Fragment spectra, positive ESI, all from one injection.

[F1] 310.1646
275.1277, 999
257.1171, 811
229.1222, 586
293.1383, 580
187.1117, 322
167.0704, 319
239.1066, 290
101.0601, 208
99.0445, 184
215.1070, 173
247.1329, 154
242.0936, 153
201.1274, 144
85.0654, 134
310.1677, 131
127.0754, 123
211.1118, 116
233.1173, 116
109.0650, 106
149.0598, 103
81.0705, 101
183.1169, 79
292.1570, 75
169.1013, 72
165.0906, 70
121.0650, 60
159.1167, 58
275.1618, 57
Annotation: C16H24NO5+; most likely C16H20O5 as [M+NH4]+. No structure assigned. RT 6.0 min.
Peak assignments: 310.1677: C16H24NO5+ (precursor); 293.1383: C16H21O5+ (loss of NH3); 275.1277: C16H19O4+ (loss of H2O + NH3); 257.1171: C16H17O3+ (loss of 2 H2O + NH3); 247.1329: C15H19O3+ (loss of CH5NO2); 242.0936: C15H14O3+•; 239.1066: C16H15O2+ (loss of H9NO3); 233.1173: C14H17O3+ (loss of C2H7NO2); 229.1222: C15H17O2+ (loss of CH7NO3); 215.1070: C14H15O2+ (loss of C2H9NO3); 211.1118: C15H15O+ (loss of CH9NO4); 201.1274: C14H17O+; 187.1117: C13H15O+; 183.1169: C14H15+; 169.1013: C13H13+; 167.0704: C9H11O3+; 165.0906: C10H13O2+; 159.1167: C12H15+; 149.0598: C9H9O2+; 127.0754: C7H11O2+; 121.0650: C8H9O+; 109.0650: C7H9O+; 101.0601: C5H9O2+; 99.0445: C5H7O2+; 85.0654: C5H9O+; 81.0705: C6H9+

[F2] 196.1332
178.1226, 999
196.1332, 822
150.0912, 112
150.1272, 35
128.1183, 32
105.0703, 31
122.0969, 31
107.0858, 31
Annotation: The ion is C11H18NO2+. RT 6.0 min.
Peak assignments: 196.1332: C11H18NO2+ (precursor); 178.1226: C11H16NO+ (loss of H2O); 150.0912: C9H12NO+ (loss of C2H6O)

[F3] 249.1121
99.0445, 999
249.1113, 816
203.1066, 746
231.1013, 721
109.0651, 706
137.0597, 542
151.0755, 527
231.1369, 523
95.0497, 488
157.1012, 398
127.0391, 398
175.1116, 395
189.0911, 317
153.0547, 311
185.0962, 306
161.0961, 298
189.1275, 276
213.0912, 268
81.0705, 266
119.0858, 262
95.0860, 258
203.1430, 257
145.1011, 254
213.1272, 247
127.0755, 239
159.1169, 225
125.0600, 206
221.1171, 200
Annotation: The ion is C14H17O4+. RT 6.0 min.
Peak assignments: 249.1113: C14H17O4+ (precursor); 231.1013: C14H15O3+ (loss of H2O); 221.1171: C13H17O3+ (loss of CO); 213.0912: C14H13O2+ (loss of 2 H2O); 203.1066: C13H15O2+ (loss of CH2O2); 189.0911: C12H13O2+ (loss of C2H4O2); 185.0962: C13H13O+ (loss of CH2O2 + H2O); 175.1116: C12H15O+ (loss of C2H2O3); 161.0961: C11H13O+ (loss of C3H4O3); 159.1169: C12H15+ (loss of C2H2O4); 157.1012: C12H13+ (loss of C2H4O4); 153.0547: C8H9O3+ (loss of C6H8O); 151.0755: C9H11O2+ (loss of C5H6O2); 145.1011: C11H13+; 137.0597: C8H9O2+; 127.0755: C7H11O2+; 127.0391: C6H7O3+; 125.0600: C7H9O2+; 119.0858: C9H11+; 109.0651: C7H9O+; 99.0445: C5H7O2+; 95.0860: C7H11+; 95.0497: C6H7O+; 81.0705: C6H9+

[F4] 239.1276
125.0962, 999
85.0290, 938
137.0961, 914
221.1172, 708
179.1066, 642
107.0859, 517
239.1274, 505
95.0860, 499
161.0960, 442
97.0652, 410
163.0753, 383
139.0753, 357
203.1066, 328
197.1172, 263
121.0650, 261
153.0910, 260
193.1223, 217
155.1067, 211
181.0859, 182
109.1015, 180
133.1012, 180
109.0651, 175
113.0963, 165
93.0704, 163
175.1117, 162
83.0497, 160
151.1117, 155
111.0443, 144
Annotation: The ion is C13H19O4+. RT 6.1 min.
Peak assignments: 239.1274: C13H19O4+ (precursor); 221.1172: C13H17O3+ (loss of H2O); 203.1066: C13H15O2+ (loss of 2 H2O); 197.1172: C11H17O3+ (loss of C2H2O); 193.1223: C12H17O2+ (loss of CH2O2); 181.0859: C10H13O3+ (loss of C3H6O); 179.1066: C11H15O2+ (loss of C2H4O2); 175.1117: C12H15O+ (loss of CH2O2 + H2O); 163.0753: C10H11O2+ (loss of C3H8O2); 161.0960: C11H13O+ (loss of C2H6O3); 155.1067: C9H15O2+ (loss of C4H4O2); 153.0910: C9H13O2+ (loss of C4H6O2); 151.1117: C10H15O+ (loss of C3H4O3); 139.0753: C8H11O2+; 137.0961: C9H13O+; 133.1012: C10H13+; 125.0962: C8H13O+; 121.0650: C8H9O+; 113.0963: C7H13O+; 111.0443: C6H7O2+; 109.1015: C8H13+; 109.0651: C7H9O+; 107.0859: C8H11+; 97.0652: C6H9O+; 95.0860: C7H11+; 93.0704: C7H9+; 85.0290: C4H5O2+; 83.0497: C5H7O+

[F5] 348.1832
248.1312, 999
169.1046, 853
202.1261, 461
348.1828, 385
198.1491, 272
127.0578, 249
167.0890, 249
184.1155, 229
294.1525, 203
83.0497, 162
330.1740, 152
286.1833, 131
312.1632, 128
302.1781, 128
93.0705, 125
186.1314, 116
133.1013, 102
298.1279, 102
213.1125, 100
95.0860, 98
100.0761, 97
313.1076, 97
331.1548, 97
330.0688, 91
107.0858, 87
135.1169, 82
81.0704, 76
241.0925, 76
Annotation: C16H30NO5S+; most likely C16H29NO5S as [M+H]+. No structure assigned. Likely class: Carboxylic acids and derivatives. RT 6.0 min.
Peak assignments: 348.1828: C16H30NO5S+ (precursor); 330.1740: C16H28NO4S+ (loss of H2O); 312.1632: C16H26NO3S+ (loss of 2 H2O); 302.1781: C15H28NO3S+ (loss of CH2O2); 294.1525: C16H24NO2S+ (loss of 3 H2O); 286.1833: C15H28NO2S+ (loss of CH2O3); 248.1312: C11H22NO3S+; 213.1125: C11H17O4+; 202.1261: C10H20NOS+; 198.1491: C11H20NO2+; 186.1314: C10H20NS+; 184.1155: C10H18NS+; 169.1046: C10H17S+; 167.0890: C10H15S+; 135.1169: C10H15+; 133.1013: C10H13+; 127.0578: C7H11S+; 107.0858: C8H11+; 100.0761: C5H10NO+; 95.0860: C7H11+; 93.0705: C7H9+; 83.0497: C5H7O+; 81.0704: C6H9+

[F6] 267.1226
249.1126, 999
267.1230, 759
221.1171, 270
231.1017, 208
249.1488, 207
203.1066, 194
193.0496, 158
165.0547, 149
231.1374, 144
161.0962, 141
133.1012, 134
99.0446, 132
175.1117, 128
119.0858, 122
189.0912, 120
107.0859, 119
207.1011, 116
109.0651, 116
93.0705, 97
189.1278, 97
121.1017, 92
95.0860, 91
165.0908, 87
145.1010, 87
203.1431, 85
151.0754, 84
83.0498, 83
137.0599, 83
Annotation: The ion is C14H19O5+. RT 5.9 min.
Peak assignments: 267.1230: C14H19O5+ (precursor); 249.1126: C14H17O4+ (loss of H2O); 231.1017: C14H15O3+ (loss of 2 H2O); 221.1171: C13H17O3+ (loss of CH2O2); 207.1011: C12H15O3+ (loss of C2H4O2); 203.1066: C13H15O2+ (loss of CH2O2 + H2O); 193.0496: C10H9O4+ (loss of C4H10O); 189.1278: C13H17O+ (loss of CH2O4); 189.0912: C12H13O2+ (loss of C2H6O3); 175.1117: C12H15O+ (loss of C2H4O4); 165.0908: C10H13O2+; 165.0547: C9H9O3+; 161.0962: C11H13O+; 151.0754: C9H11O2+; 145.1010: C11H13+; 137.0599: C8H9O2+; 133.1012: C10H13+; 121.1017: C9H13+; 119.0858: C9H11+; 109.0651: C7H9O+; 107.0859: C8H11+; 99.0446: C5H7O2+; 95.0860: C7H11+; 93.0705: C7H9+; 83.0498: C5H7O+

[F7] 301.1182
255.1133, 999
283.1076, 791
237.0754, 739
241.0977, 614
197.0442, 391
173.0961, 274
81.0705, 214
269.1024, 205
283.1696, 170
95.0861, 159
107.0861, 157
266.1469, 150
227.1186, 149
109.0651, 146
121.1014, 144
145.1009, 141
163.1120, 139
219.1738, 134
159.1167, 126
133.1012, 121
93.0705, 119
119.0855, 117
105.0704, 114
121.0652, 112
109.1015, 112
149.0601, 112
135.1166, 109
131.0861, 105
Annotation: The ion is C16H17N2O4+. RT 6.0 min.
Peak assignments: 283.1076: C16H15N2O3+ (loss of H2O); 255.1133: C15H15N2O2+ (loss of CH2O2); 241.0977: C14H13N2O2+ (loss of C2H4O2); 227.1186: C14H15N2O+ (loss of C2H2O3); 173.0961: C12H13O+; 159.1167: C12H15+; 149.0601: C9H9O2+; 145.1009: C11H13+; 133.1012: C10H13+; 131.0861: C10H11+; 121.1014: C9H13+; 121.0652: C8H9O+; 119.0855: C9H11+; 109.1015: C8H13+; 109.0651: C7H9O+; 107.0861: C8H11+; 105.0704: C8H9+; 95.0861: C7H11+; 93.0705: C7H9+; 81.0705: C6H9+

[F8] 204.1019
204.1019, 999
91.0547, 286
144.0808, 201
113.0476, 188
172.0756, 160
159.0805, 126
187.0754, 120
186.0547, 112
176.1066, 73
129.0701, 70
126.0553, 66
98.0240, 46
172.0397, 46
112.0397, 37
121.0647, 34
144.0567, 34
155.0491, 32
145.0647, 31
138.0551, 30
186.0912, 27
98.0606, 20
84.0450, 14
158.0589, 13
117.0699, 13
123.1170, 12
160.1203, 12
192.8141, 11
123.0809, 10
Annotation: The ion is C12H14NO2+. RT 6.0 min.
Peak assignments: 204.1019: C12H14NO2+ (precursor); 187.0754: C12H11O2+ (loss of NH3); 186.0912: C12H12NO+ (loss of H2O); 176.1066: C11H14NO+ (loss of CO); 172.0756: C11H10NO+ (loss of CH4O); 159.0805: C11H11O+ (loss of CH3NO); 155.0491: C11H7O+ (loss of CH7NO); 145.0647: C10H9O+ (loss of C2H5NO); 144.0808: C10H10N+ (loss of C2H4O2); 144.0567: C10H8O+•; 138.0551: C7H8NO2+ (loss of C5H6); 129.0701: C10H9+ (loss of C2H5NO2); 126.0553: C6H8NO2+ (loss of C6H6); 121.0647: C8H9O+ (loss of C4H5NO); 117.0699: C9H9+ (loss of C3H5NO2); 112.0397: C5H6NO2+ (loss of C7H8); 98.0606: C5H8NO+; 98.0240: C4H4NO2+; 91.0547: C7H7+; 84.0450: C4H6NO+

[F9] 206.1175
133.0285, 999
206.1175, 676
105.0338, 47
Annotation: The ion is C12H16NO2+. Likely class: Benzene and substituted derivatives. RT 5.9 min.
Peak assignments: 206.1175: C12H16NO2+ (precursor); 133.0285: C8H5O2+ (loss of C4H11N); 105.0338: C7H5O+

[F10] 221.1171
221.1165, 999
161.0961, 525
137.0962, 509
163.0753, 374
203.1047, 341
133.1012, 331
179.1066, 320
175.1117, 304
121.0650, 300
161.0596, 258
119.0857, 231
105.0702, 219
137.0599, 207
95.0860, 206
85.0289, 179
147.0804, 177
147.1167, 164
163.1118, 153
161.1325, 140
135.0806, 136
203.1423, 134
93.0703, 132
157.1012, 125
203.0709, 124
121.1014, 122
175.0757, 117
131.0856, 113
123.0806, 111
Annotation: The ion is C13H17O3+. Co-elutes with F4, which gives this ion as a fragment: possibly formed in the source. RT 6.1 min.
Peak assignments: 221.1165: C13H17O3+ (precursor); 179.1066: C11H15O2+ (loss of C2H2O); 175.1117: C12H15O+ (loss of CH2O2); 175.0757: C11H11O2+ (loss of C2H6O); 163.1118: C11H15O+ (loss of C2H2O2); 163.0753: C10H11O2+ (loss of C3H6O); 161.0961: C11H13O+ (loss of C2H4O2); 161.0596: C10H9O2+ (loss of C3H8O); 157.1012: C12H13+ (loss of CH2O2 + H2O); 147.1167: C11H15+ (loss of C2H2O3); 147.0804: C10H11O+ (loss of C3H6O2); 137.0962: C9H13O+ (loss of C4H4O2); 137.0599: C8H9O2+ (loss of C5H8O); 135.0806: C9H11O+ (loss of C4H6O2); 133.1012: C10H13+ (loss of C3H4O3); 131.0856: C10H11+ (loss of C3H6O3); 123.0806: C8H11O+ (loss of C5H6O2); 121.1014: C9H13+; 121.0650: C8H9O+; 119.0857: C9H11+; 105.0702: C8H9+; 95.0860: C7H11+; 93.0703: C7H9+; 85.0289: C4H5O2+

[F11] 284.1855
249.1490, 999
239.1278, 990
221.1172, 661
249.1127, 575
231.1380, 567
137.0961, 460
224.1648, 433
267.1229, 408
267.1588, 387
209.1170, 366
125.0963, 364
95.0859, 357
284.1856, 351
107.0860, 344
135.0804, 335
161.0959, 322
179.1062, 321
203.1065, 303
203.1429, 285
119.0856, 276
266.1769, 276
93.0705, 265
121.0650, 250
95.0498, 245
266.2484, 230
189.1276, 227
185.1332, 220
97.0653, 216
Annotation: The ion is C15H26NO4+. RT 6.1 min.
Peak assignments: 284.1856: C15H26NO4+ (precursor); 267.1588: C15H23O4+ (loss of NH3); 249.1490: C15H21O3+ (loss of H2O + NH3); 239.1278: C13H19O4+ (loss of C2H7N); 231.1380: C15H19O2+ (loss of 2 H2O + NH3); 224.1648: C13H22NO2+ (loss of C2H4O2); 221.1172: C13H17O3+ (loss of C2H9NO); 209.1170: C12H17O3+ (loss of C3H9NO); 203.1429: C14H19O+ (loss of CH7NO3); 203.1065: C13H15O2+ (loss of C2H11NO2); 189.1276: C13H17O+ (loss of C2H9NO3); 185.1332: C14H17+ (loss of CH9NO4); 179.1062: C11H15O2+; 137.0961: C9H13O+; 135.0804: C9H11O+; 125.0963: C8H13O+; 121.0650: C8H9O+; 119.0856: C9H11+; 107.0860: C8H11+; 97.0653: C6H9O+; 95.0859: C7H11+; 95.0498: C6H7O+; 93.0705: C7H9+

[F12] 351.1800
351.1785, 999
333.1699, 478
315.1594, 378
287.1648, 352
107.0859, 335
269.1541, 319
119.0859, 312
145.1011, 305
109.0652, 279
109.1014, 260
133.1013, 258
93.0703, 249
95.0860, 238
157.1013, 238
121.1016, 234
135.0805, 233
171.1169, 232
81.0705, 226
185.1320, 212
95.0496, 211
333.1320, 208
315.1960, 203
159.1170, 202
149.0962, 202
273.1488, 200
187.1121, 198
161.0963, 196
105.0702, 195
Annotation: Unknown. RT 6.1 min.

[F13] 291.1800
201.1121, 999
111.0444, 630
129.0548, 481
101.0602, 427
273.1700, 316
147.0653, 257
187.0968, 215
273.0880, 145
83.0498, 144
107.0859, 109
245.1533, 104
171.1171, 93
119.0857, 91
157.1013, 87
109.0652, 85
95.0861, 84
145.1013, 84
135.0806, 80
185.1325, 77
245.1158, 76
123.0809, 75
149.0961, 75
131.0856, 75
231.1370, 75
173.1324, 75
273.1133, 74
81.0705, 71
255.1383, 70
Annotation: C14H27O6+; most likely C14H26O6 as [M+H]+. No structure assigned. RT 6.0 min.
Peak assignments: 273.1700: C14H25O5+ (loss of H2O); 201.1121: C10H17O4+ (loss of C4H10O2); 187.0968: C9H15O4+; 173.1324: C13H17+; 171.1171: C13H15+; 157.1013: C12H13+; 149.0961: C10H13O+; 147.0653: C6H11O4+; 145.1013: C11H13+; 135.0806: C9H11O+; 131.0856: C10H11+; 129.0548: C6H9O3+; 123.0809: C8H11O+; 119.0857: C9H11+; 111.0444: C6H7O2+; 109.0652: C7H9O+; 107.0859: C8H11+; 101.0602: C5H9O2+; 95.0861: C7H11+; 83.0498: C5H7O+; 81.0705: C6H9+

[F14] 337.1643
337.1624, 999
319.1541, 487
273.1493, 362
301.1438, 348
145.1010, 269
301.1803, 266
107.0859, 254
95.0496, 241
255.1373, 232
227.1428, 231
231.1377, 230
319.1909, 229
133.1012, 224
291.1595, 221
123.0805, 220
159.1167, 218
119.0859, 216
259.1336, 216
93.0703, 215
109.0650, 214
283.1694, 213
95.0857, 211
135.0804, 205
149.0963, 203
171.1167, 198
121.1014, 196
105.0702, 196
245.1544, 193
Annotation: Not annotated. RT 6.1 min.

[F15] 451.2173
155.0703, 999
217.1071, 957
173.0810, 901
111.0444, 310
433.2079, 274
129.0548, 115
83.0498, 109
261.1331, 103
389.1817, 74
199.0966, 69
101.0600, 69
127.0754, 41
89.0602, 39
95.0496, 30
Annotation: C20H35O11+; most likely C20H34O11 as [M+H]+. No structure assigned. Likely class: Carboxylic acids and derivatives. RT 6.0 min.
Peak assignments: 433.2079: C20H33O10+ (loss of H2O); 389.1817: C18H29O9+ (loss of C2H6O2); 261.1331: C12H21O6+; 217.1071: C10H17O5+; 199.0966: C10H15O4+; 173.0810: C8H13O4+; 155.0703: C8H11O3+; 129.0548: C6H9O3+; 127.0754: C7H11O2+; 111.0444: C6H7O2+; 101.0600: C5H9O2+; 83.0498: C5H7O+
Ranked candidates for C20H34O11 [M+H]+: O=C(O)CCCCC(=O)OCCOCCOC(=O)CCCCC(=O)OCCOCCO (in silico) (0.08); O=C(CCCCC(=O)OCCOCCOC(=O)CCCCC(=O)OCCO)OCCO (in silico) (0.06); other (0.86)

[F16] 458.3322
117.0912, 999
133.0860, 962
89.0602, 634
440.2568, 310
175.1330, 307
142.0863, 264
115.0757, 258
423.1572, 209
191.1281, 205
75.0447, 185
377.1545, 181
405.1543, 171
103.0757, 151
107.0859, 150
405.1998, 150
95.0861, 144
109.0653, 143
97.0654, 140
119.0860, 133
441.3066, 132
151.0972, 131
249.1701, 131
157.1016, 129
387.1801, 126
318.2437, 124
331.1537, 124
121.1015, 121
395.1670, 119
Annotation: The ion is C21H48NO9+. RT 6.0 min.
Peak assignments: 441.3066: C21H45O9+ (loss of NH3); 249.1701: C12H25O5+; 191.1281: C9H19O4+; 175.1330: C9H19O3+; 157.1016: C12H13+; 151.0972: C6H15O4+; 133.0860: C6H13O3+; 121.1015: C9H13+; 119.0860: C9H11+; 117.0912: C6H13O2+; 115.0757: C6H11O2+; 109.0653: C7H9O+; 107.0859: C8H11+; 103.0757: C5H11O2+; 97.0654: C6H9O+; 95.0861: C7H11+; 89.0602: C4H9O2+; 75.0447: C3H7O2+

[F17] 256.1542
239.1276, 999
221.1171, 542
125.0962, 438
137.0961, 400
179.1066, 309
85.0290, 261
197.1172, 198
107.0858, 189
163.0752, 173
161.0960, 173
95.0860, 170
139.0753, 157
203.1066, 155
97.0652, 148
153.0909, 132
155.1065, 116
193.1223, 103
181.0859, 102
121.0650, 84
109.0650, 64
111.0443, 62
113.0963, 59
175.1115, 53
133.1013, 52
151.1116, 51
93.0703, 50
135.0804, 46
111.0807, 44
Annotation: The ion is C13H22NO4+. RT 6.1 min.
Peak assignments: 239.1276: C13H19O4+ (loss of NH3); 221.1171: C13H17O3+ (loss of H2O + NH3); 203.1066: C13H15O2+ (loss of 2 H2O + NH3); 197.1172: C11H17O3+ (loss of C2H5NO); 193.1223: C12H17O2+ (loss of CH5NO2); 181.0859: C10H13O3+ (loss of C3H9NO); 179.1066: C11H15O2+ (loss of C2H7NO2); 175.1115: C12H15O+ (loss of CH7NO3); 163.0752: C10H11O2+ (loss of C3H11NO2); 161.0960: C11H13O+ (loss of C2H9NO3); 155.1065: C9H15O2+; 153.0909: C9H13O2+; 151.1116: C10H15O+; 139.0753: C8H11O2+; 137.0961: C9H13O+; 135.0804: C9H11O+; 133.1013: C10H13+; 125.0962: C8H13O+; 121.0650: C8H9O+; 113.0963: C7H13O+; 111.0807: C7H11O+; 111.0443: C6H7O2+; 109.0650: C7H9O+; 107.0858: C8H11+; 97.0652: C6H9O+; 95.0860: C7H11+; 93.0703: C7H9+; 85.0290: C4H5O2+

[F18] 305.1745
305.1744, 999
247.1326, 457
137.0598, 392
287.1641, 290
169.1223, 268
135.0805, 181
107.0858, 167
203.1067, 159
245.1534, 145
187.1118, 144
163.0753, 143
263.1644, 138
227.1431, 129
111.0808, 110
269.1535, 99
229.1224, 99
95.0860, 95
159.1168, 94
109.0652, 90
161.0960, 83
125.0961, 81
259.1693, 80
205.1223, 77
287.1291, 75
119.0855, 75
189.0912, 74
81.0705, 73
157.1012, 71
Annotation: The ion is C18H25O4+. RT 6.2 min.
Peak assignments: 305.1744: C18H25O4+ (precursor); 287.1641: C18H23O3+ (loss of H2O); 269.1535: C18H21O2+ (loss of 2 H2O); 263.1644: C16H23O3+ (loss of C2H2O); 259.1693: C17H23O2+ (loss of CH2O2); 247.1326: C15H19O3+ (loss of C3H6O); 245.1534: C16H21O2+ (loss of C2H4O2); 229.1224: C15H17O2+ (loss of C3H8O2); 227.1431: C16H19O+ (loss of C2H6O3); 205.1223: C13H17O2+; 203.1067: C13H15O2+; 189.0912: C12H13O2+; 187.1118: C13H15O+; 169.1223: C10H17O2+; 163.0753: C10H11O2+; 161.0960: C11H13O+; 159.1168: C12H15+; 157.1012: C12H13+; 137.0598: C8H9O2+; 135.0805: C9H11O+; 125.0961: C8H13O+; 119.0855: C9H11+; 111.0808: C7H11O+; 109.0652: C7H9O+; 107.0858: C8H11+; 95.0860: C7H11+; 81.0705: C6H9+

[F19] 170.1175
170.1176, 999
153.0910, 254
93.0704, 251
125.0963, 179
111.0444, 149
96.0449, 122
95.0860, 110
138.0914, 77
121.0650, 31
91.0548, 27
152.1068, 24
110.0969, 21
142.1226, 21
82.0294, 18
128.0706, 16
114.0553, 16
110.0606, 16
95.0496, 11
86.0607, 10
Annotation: The ion is C9H16NO2+. RT 5.9 min.
Peak assignments: 170.1176: C9H16NO2+ (precursor); 153.0910: C9H13O2+ (loss of NH3); 152.1068: C9H14NO+ (loss of H2O); 142.1226: C8H16NO+ (loss of CO); 138.0914: C8H12NO+ (loss of CH4O); 128.0706: C6H10NO2+ (loss of C3H6); 125.0963: C8H13O+ (loss of CH3NO); 121.0650: C8H9O+ (loss of CH7NO); 114.0553: C5H8NO2+ (loss of C4H8); 111.0444: C6H7O2+ (loss of C3H9N); 110.0969: C7H12N+ (loss of C2H4O2); 110.0606: C6H8NO+ (loss of C3H8O); 96.0449: C5H6NO+ (loss of C4H10O); 95.0860: C7H11+ (loss of C2H5NO2); 95.0496: C6H7O+ (loss of C3H9NO); 93.0704: C7H9+ (loss of C2H7NO2); 91.0548: C7H7+ (loss of C2H9NO2); 82.0294: C4H4NO+ (loss of C5H12O)

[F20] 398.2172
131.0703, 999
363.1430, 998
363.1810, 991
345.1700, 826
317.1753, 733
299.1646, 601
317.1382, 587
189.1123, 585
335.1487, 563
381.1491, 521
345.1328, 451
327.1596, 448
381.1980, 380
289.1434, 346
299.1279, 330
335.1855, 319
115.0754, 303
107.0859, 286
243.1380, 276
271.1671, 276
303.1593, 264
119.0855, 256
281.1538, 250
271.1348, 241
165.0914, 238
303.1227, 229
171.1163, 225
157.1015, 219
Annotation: C20H32NO7+; most likely C20H28O7 as [M+NH4]+. No structure assigned. RT 6.2 min.
Peak assignments: 363.1810: C20H27O6+ (loss of H2O + NH3); 345.1700: C20H25O5+ (loss of 2 H2O + NH3); 335.1855: C19H27O5+ (loss of CH5NO2); 335.1487: C18H23O6+ (loss of C2H9NO); 327.1596: C20H23O4+ (loss of H9NO3); 317.1753: C19H25O4+ (loss of CH7NO3); 317.1382: C18H21O5+ (loss of C2H11NO2); 303.1593: C18H23O4+ (loss of C2H9NO3); 303.1227: C17H19O5+ (loss of C3H13NO2); 299.1646: C19H23O3+ (loss of CH9NO4); 299.1279: C18H19O4+ (loss of C2H13NO3); 289.1434: C17H21O4+; 281.1538: C19H21O2+; 189.1123: C9H17O4+; 171.1163: C13H15+; 165.0914: C10H13O2+; 157.1015: C12H13+; 131.0703: C6H11O3+; 119.0855: C9H11+; 115.0754: C6H11O2+; 107.0859: C8H11+

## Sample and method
Source given for the study: environmental samples
Acquired on: Q Exactive
Preparation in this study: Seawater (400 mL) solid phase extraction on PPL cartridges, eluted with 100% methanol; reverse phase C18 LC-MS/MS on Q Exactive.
Sample: method: C18 reverse phase, Q Exactive; material: seawater dissolved organic matter; depth (m): 15; setting: nearshore; extract: solid phase extraction (PPL), methanol elution
Title: DOM samples from Aruba 2019
Tags: dissolved organic matter
